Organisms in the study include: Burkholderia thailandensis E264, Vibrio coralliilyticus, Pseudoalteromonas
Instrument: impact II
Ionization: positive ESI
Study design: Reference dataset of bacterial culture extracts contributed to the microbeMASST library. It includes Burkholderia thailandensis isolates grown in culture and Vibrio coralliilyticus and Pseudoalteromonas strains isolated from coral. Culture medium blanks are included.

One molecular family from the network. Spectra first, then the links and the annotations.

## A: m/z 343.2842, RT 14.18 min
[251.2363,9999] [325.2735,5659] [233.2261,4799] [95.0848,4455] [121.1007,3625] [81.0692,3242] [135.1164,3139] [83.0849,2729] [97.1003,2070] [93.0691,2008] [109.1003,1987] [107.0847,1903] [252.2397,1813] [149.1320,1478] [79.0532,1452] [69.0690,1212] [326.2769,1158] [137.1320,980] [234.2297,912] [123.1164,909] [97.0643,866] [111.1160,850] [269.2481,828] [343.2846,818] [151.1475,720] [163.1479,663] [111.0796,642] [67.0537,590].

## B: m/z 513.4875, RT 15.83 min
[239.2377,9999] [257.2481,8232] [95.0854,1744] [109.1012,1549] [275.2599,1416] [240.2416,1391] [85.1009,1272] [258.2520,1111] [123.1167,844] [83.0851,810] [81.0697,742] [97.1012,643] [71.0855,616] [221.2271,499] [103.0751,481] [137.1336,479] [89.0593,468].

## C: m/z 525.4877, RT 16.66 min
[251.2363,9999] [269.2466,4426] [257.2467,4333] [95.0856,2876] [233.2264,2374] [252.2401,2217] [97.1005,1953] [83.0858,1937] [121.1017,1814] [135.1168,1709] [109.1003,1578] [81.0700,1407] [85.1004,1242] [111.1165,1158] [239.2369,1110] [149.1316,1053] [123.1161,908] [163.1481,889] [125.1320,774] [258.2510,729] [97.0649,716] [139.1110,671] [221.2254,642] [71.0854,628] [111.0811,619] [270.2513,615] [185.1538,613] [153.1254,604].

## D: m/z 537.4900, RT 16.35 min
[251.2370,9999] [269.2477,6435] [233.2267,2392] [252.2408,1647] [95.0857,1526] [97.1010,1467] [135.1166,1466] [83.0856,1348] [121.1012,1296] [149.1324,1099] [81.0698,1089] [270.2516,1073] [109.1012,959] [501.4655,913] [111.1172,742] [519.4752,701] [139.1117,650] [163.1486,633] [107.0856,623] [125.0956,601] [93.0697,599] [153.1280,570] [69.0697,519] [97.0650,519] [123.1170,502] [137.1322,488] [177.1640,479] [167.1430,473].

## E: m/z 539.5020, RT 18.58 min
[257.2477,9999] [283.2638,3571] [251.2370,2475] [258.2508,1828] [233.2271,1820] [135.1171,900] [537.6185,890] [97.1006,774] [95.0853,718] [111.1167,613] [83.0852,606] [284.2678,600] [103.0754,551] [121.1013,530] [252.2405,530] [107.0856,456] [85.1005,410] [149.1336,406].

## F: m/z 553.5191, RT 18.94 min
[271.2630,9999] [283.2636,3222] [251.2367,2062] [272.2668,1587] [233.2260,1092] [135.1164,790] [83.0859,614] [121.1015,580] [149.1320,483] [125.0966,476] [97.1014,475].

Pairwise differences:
D = A +C14H26 (194.2057)
D = C +C (12.0023)
C = B +C (12.0002)
E = C +CH2 (14.0142)
F = E +CH2 (14.0172)

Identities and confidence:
A: Main product ions: 325.2735 C20H37O3+, 251.2363 C17H31O+, 233.2261 C17H29+. Lipid MG 17:1 (C20H38O4, [M+H]+); chains and positions are not fixed. (p = 0.98)
D: Composition C34H65O4+; not identified further. Likely class: Fatty Acyls.
C: Composition C33H65O4+; not identified further. Likely class: Fatty Acyls.
B: Main product ions: 257.2481 C16H33O2+, 239.2377 C16H31O+. Composition C32H65O4+; not identified further. Likely class: Fatty Acyls. (p = 1.00)
E: Composition C34H67O4+; not identified further. Likely class: Fatty Acyls.
F: Composition C35H69O4+; not identified further. Likely class: Fatty Acyls.
